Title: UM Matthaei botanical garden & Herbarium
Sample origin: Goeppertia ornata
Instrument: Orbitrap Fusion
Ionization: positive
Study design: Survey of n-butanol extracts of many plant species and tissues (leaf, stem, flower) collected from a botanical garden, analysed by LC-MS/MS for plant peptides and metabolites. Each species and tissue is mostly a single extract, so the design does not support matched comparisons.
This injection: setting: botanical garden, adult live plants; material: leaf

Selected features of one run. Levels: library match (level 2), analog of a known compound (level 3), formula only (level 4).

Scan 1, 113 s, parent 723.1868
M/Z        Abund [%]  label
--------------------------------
441.091    100        C12H25O15S+
381.071    40
399.081    32         C10H23O14S+
321.049    25
261.028    23         C6H13O9S+
279.039    11
351.060    10
291.038    7          C7H15O10S+
501.114    4
453.092    4
333.049    3
219.018    3
-> Formula only (level 4): C23H38N4O20S, [M+H]+.

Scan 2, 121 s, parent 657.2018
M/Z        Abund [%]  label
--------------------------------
223.060    100        C11H11O5+
349.092    37         C17H17O8+
181.050    36         C9H9O4+
331.081    14         C17H15O7+
85.029     6          C4H5O2+
71.050     4          C4H7O+
-> Composition C29H37O17+; not identified further. Class: Flavonoids. Estimated probability 0.97.

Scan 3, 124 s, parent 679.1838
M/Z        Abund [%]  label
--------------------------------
679.184    100        precursor
661.174    48         C29H34NaO16+ (loss of H2O)
353.063    46         C17H14NaO7+
331.100    32         C12H20NaO9+
371.074    26         C17H16NaO8+
533.127    6          C23H26NaO13+ (loss of C6H10O4)
331.061    2
515.117    2
185.042    2
443.089    2
349.110    1
-> Likely formula C29H36O17 ([M+Na]+, ion C29H36NaO17+). Estimated probability 0.99.

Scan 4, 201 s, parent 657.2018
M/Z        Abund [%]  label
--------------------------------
223.060    100        C11H11O5+
349.092    64         C17H17O8+
181.049    37         C9H9O4+
331.081    17         C17H15O7+
373.092    3
-> Likely formula C29H36O17 ([M+H]+, ion C29H37O17+). Class: Flavonoids. Estimated probability 0.96.

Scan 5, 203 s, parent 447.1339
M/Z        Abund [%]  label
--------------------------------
261.054    100        C17H9O3+ (loss of C11H10N2O)
279.065    61         C17H11O4+ (loss of C11H8N2)
447.136    28         precursor
430.107    18         C28H16NO4+ (loss of NH3)
402.113    17         C27H16NO3+ (loss of CH3NO)
316.060    12         C19H10NO4+ (loss of C9H9N)
243.045    9
417.406    4
436.713    3
-> Formula only (level 4): ion C28H19N2O4+; adduct uncertain.

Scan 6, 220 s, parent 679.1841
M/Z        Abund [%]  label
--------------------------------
679.184    100        precursor
661.173    43         C29H34NaO16+ (loss of H2O)
353.063    39         C17H14NaO7+
331.100    23         C12H20NaO9+
371.074    21         C17H16NaO8+
533.130    5          C25H25O13+ (loss of C4H11NaO4)
349.109    2
515.116    2          C23H24NaO12+ (loss of C6H12O5)
-> Likely formula C29H36O17 ([M+Na]+, ion C29H36NaO17+). Estimated probability 0.99.

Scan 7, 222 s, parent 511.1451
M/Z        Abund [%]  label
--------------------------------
223.060    100        C11H11O5+
181.049    32         C9H9O4+
349.092    14         C17H17O8+ (loss of C6H10O5)
331.081    8          C17H15O7+ (loss of C6H12O6)
195.065    4          C10H11O4+
247.061    3
-> Composition C23H27O13+; not identified further. Estimated probability 1.00.

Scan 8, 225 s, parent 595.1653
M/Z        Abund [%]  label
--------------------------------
457.113    100        C23H21O10+ (loss of C4H10O5)
409.091    76
427.103    72         C22H19O9+ (loss of C5H12O6)
325.071    71         C18H13O6+
379.081    68
481.113    54         C25H21O10+ (loss of C2H10O5)
439.103    43
421.091    38
499.124    32         C25H23O11+ (loss of C2H8O4)
337.070    32         C19H13O6+
391.081    31
355.081    27         C19H15O7+
511.124    26         C26H23O11+ (loss of CH8O4)
403.082    25
523.124    24         C27H23O11+ (loss of H8O4)
349.071    23
541.134    22         C27H25O12+ (loss of 3 H2O)
463.103    19         C25H19O9+ (loss of C2H12O6)
307.060    19         C18H11O5+
295.060    17         C17H11O5+
559.144    15         C27H27O13+ (loss of 2 H2O)
361.070    14
475.121    13
529.134    12
505.115    10         C27H21O10+ (loss of H10O5)
577.157    9
445.100    9
433.095    7
-> C27H30O15, seen as [M+H]+. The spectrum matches Vicenin 2, c1cc(-c2cc(=O)c3c(O)c(C4OC(CO)C(O)C(O)C4O)c(O)c(C4OC(CO)C(O)C(O)C4O)c3o2)ccc1O (MSI level 2).

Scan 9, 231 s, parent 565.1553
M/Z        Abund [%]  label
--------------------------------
409.092    100
427.102    95         C22H19O9+ (loss of C4H10O5)
379.081    87
511.124    63         C26H23O11+ (loss of 3 H2O)
391.081    55
481.113    41         C25H21O10+ (loss of CH8O4)
325.071    40         C18H13O6+
397.091    37         C21H17O8+ (loss of C5H12O6)
529.135    32         C26H25O12+ (loss of 2 H2O)
349.070    28
433.091    26         C24H17O8+ (loss of C2H12O6)
499.124    25         C25H23O11+ (loss of CH6O3)
493.114    24         C26H21O10+ (loss of H8O4)
337.070    21         C19H13O6+
469.113    19         C24H21O10+ (loss of C2H8O4)
451.103    19         C24H19O9+ (loss of C2H10O5)
295.060    18         C17H11O5+
445.099    17         C18H21O13+ (loss of C8H8O)
307.059    17
457.110    17
547.145    17
403.081    15         C23H15O7+ (loss of C3H14O7)
439.102    15         C23H19O9+ (loss of C3H10O5)
355.081    15         C19H15O7+
421.091    15         C23H17O8+ (loss of C3H12O6)
475.103    14         C26H19O9+ (loss of H10O5)
463.103    12         C25H19O9+ (loss of CH10O5)
361.070    11
-> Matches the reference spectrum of Isoschaftoside. Formula C26H28O14, ion [M+H]+, structure O=c1cc(-c2ccc(O)cc2)oc2c(C3OC(CO)C(O)C(O)C3O)c(O)c(C3OCC(O)C(O)C3O)c(O)c12.

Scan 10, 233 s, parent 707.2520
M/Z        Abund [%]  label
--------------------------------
707.251    100        precursor
561.194    25         C26H34NaO12+ (loss of C6H10O4)
349.126    16         C16H22NaO7+
202.060    5          C10H11NaO3+•
203.052    3          C6H12NaO6+
527.188    3          C26H32NaO10+ (loss of C6H12O6)
201.037    2          C6H10NaO6+
185.042    2          C6H10NaO5+
348.118    2
365.120    2          C16H22NaO8+
185.057    1          C10H10NaO2+
381.124    1          C11H25O14+
545.206    1
113.021    1          C3H6NaO3+
351.119    1
137.824    1
383.157    1
127.167    1
244.950    1
97.135     1
-> Likely formula C32H44O16 ([M+Na]+, ion C32H44NaO16+). Estimated probability 0.97.

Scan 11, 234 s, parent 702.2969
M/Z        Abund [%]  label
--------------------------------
163.075    100        C10H11O2+
137.060    100        C8H9O2+
161.060    70         C10H9O2+
131.049    62         C9H7O+
179.070    56         C10H11O3+
311.128    48         C19H19O4+
175.075    47         C11H11O2+
151.075    30         C9H11O2+
187.075    29         C12H11O2+
147.044    27         C9H7O2+
309.112    25         C19H17O4+
75.045     23         C3H7O2+
341.138    20         C20H21O5+
119.049    19         C8H7O+
205.086    17         C12H13O3+
217.086    16         C13H13O3+
279.102    14         C18H15O3+
193.086    12         C11H13O3+
177.055    9          C10H9O3+
325.127    9
291.101    9          C19H15O3+
129.055    9          C6H9O3+
323.128    8          C20H19O4+
165.054    7          C9H9O3+
177.091    7          C11H13O2+
85.029     7          C4H5O2+
263.092    6          C14H15O5+
221.081    6          C12H13O4+
-> Likely formula C32H44O16 ([M+NH4]+, ion C32H48NO16+). Estimated probability 0.96.

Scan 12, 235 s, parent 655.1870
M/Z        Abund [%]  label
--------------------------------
517.134    100        C25H25O12+ (loss of C4H10O5)
439.102    93
385.092    87         C20H17O8+
469.113    70
499.123    59
487.123    54         C24H23O11+ (loss of C5H12O6)
415.102    54         C21H19O9+
481.113    49
397.092    45         C21H17O8+
451.102    38
463.102    35
541.134    33         C27H25O12+ (loss of C2H10O5)
409.092    29
601.155    29         C29H29O14+ (loss of 3 H2O)
583.144    28         C29H27O13+ (loss of H8O4)
355.080    25
559.145    23         C27H27O13+ (loss of C2H8O4)
619.168    22         C29H31O15+ (loss of 2 H2O)
367.081    22         C20H15O7+
571.144    20         C28H27O13+ (loss of CH8O4)
523.124    18         C27H23O11+ (loss of C2H12O6)
535.143    18
331.082    12         C17H15O7+
565.134    12         C29H25O12+ (loss of H10O5)
421.090    11
637.177    10         C29H33O16+ (loss of H2O)
505.113    10         C27H21O10+ (loss of C2H14O7)
547.126    8
-> Composition C29H35O17+; not identified further. Class: Flavonoids. Estimated probability 0.99.

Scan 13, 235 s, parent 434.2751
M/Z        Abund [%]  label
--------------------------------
209.153    100        C13H21O2+
227.164    18         C13H23O3+
191.143    17         C13H19O+
149.096    11         C10H13O+
125.096    11         C8H13O+
153.091    4          C9H13O2+
-> Best ion formula, uncertain: C21H40NO8+. Estimated probability 0.82.

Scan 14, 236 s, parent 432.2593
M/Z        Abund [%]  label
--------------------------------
207.138    100        C13H19O2+
189.127    14         C13H17O+
123.081    13         C8H11O+
149.096    13         C10H13O+
95.086     11         C7H11+
163.112    10         C11H15O+
161.133    10         C12H17+
135.117    8          C10H15+
113.060    7          C6H9O2+
225.149    6          C13H21O3+
179.143    5          C12H19O+
165.128    4          C11H17O+
151.148    4
85.066     4
119.086    3
-> Likely formula C21H34O8 ([M+NH4]+, ion C21H38NO8+). Estimated probability 0.95.

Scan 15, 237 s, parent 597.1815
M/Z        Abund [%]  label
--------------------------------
121.029    100        C7H5O2+
407.098    31         C19H19O10+ (loss of C8H14O5)
289.070    26         C15H13O6+
163.039    22         C9H7O3+
425.106    20
389.087    19         C19H17O9+
329.065    18         C17H13O7+
457.113    15
525.140    15         C27H25O11+ (loss of H8O4)
379.081    13
371.076    13         C19H15O8+
339.072    13         C15H15O9+
359.075    12
337.068    12
323.078    12
441.117    12
423.107    11
325.070    10         C18H13O6+
393.096    10
477.118    10         C26H21O9+ (loss of CH12O6)
305.065    9
507.129    9          C27H23O10+ (loss of H10O5)
313.070    9          C17H13O6+
447.106    9
355.081    9          C19H15O7+
349.071    9
181.050    9          C9H9O4+
543.148    9
-> Composition C27H33O15+; not identified further. Estimated probability 0.95.

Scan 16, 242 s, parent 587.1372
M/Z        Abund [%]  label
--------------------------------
569.127    100        C26H26NaO13+ (loss of H2O)
587.137    88         precursor
551.115    24
479.095    18         C23H20NaO10+ (loss of C3H8O4)
497.107    16         C23H22NaO11+ (loss of C3H6O3)
527.114    15
509.106    13         C24H22NaO11+ (loss of C2H6O3)
467.096    13         C22H20NaO10+ (loss of C4H8O4)
449.083    11
533.105    11
209.081    10
210.084    6
437.084    4          C21H18NaO9+ (loss of C5H10O5)
205.086    4
431.072    4
491.095    3
193.086    3
-> Level 3: C26H28O14 | [M+Na]+ | Schaftoside or isomer | O=c1cc(-c2ccc(O)cc2)oc2c(C3OCC(O)C(O)C3O)c(O)c(C3OC(CO)C(O)C(O)C3O)c(O)c12 The spectrum does not separate it from Isoschaftoside (O=c1cc(-c2ccc(O)cc2)oc2c(C3OC(CO)C(O)C(O)C3O)c(O)c(C3OCC(O)C(O)C3O)c(O)c12).

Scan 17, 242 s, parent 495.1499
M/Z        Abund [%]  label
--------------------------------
223.060    100        C11H11O5+
181.049    44         C9H9O4+
349.092    12         C17H17O8+ (loss of C6H10O4)
85.029     5          C4H5O2+
331.081    4          C17H15O7+ (loss of C6H12O5)
71.050     4
-> Composition C23H27O12+; not identified further. Estimated probability 0.98.

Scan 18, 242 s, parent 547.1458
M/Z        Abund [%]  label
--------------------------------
427.103    100        C22H19O9+ (loss of C4H8O4)
379.081    92         C21H15O7+ (loss of C5H12O6)
409.091    92         C22H17O8+ (loss of C4H10O5)
481.113    64         C25H21O10+ (loss of CH6O3)
511.124    62         C26H23O11+ (loss of 2 H2O)
391.081    52
499.122    42
349.071    42         C20H13O6+ (loss of C6H14O7)
433.091    35         C24H17O8+ (loss of C2H10O5)
325.071    34         C18H13O6+
529.135    30         C26H25O12+ (loss of H2O)
463.103    29         C25H19O9+ (loss of CH8O4)
397.090    24
493.113    22         C26H21O10+ (loss of 3 H2O)
451.102    20         C24H19O9+ (loss of C2H8O4)
403.083    19         C23H15O7+ (loss of C3H12O6)
361.070    17
295.060    15         C17H11O5+
307.060    15         C18H11O5+
475.101    15
445.093    14         C25H17O8+ (loss of CH10O5)
337.071    13         C19H13O6+
421.091    12         C23H17O8+ (loss of C3H10O5)
457.100    11         C19H21O13+ (loss of C7H6)
373.073    11
469.112    10         C24H21O10+ (loss of C2H6O3)
415.095    8
385.142    6
-> Composition C26H27O13+; not identified further. Class: Flavonoids. Estimated probability 1.00.

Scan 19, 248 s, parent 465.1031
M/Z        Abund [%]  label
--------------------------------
319.045    100        C15H11O8+ (loss of C6H10O4)
85.029     26         C4H5O2+
71.050     22         C4H7O+
129.055    8          C6H9O3+
-> Myricitrin, C21H20O12, [M+H]+, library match (level 2). SMILES CC1OC(Oc2c(-c3cc(O)c(O)c(O)c3)oc3cc(O)cc(O)c3c2=O)C(O)C(O)C1O Isomers are not excluded.

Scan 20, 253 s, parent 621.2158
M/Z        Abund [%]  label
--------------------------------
621.215    100        precursor
232.071    24         C11H13NaO4+•
203.053    22         C6H12NaO6+
411.141    15
233.078    9          C11H14NaO4+
201.037    9          C6H10NaO6+
185.042    2          C6H10NaO5+
441.153    2          C22H26NaO8+ (loss of C6H12O6)
113.021    1          C3H6NaO3+
427.136    1
209.081    1
231.063    1
-> Likely formula C28H38O14 ([M+Na]+, ion C28H38NaO14+). Estimated probability 1.00.
Chance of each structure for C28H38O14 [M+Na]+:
- COc1cc(C(OC2OC(CO)C(O)C(O)C2O)C(CO)Oc2c(OC)cc(C=CCO)cc2OC)cc(OC)c1O (49%)
- COc1cc(C(O)C(COC2OC(CO)C(O)C(O)C2O)Oc2c(OC)cc(CC=CO)cc2OC)cc(OC)c1O (10%)
- COc1cc(C(O)C(COC2C(O)OC(CO)C(O)C2O)Oc2c(OC)cc(C=CCO)cc2OC)cc(OC)c1O (4%)
- something else (37%)

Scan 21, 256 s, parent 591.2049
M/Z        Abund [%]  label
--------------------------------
591.205    100        precursor
203.053    21         C6H12NaO6+
232.071    15         C11H13NaO4+•
201.037    9          C6H10NaO6+
381.128    6
233.078    6
185.042    3          C6H10NaO5+
113.021    2          C3H6NaO3+
411.141    1          C21H24NaO7+ (loss of C6H12O6)
397.126    1
202.060    1
95.011     1
83.011     1
112.013    1
-> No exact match. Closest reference: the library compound, COc1ccc(C(OC2OC(CO)C(O)C(O)C2O)C(CO)Oc2ccc(C=CCO)cc2OC)cc1O ([M+Na]+ 561.1942), shifted by +30.0106 (+CH2O). Formula C27H36O13, [M+Na]+. The link is tentative.

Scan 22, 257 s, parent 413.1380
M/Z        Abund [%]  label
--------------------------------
131.049    100        C9H7O+
163.075    73         C10H11O2+
251.069    60         C8H15N2O5S+ (loss of C10H10O2)
122.027    29         C3H8NO2S+
130.050    6          C5H8NO3+
234.043    6          C8H12NO5S+ (loss of C10H13NO2)
103.054    3          C8H7+
-> Level 2: C18H24N2O7S | [M+H]+ | COc1cc(C=CCNC(CCC(=O)NC(CS)C(=O)O)C(=O)O)ccc1O
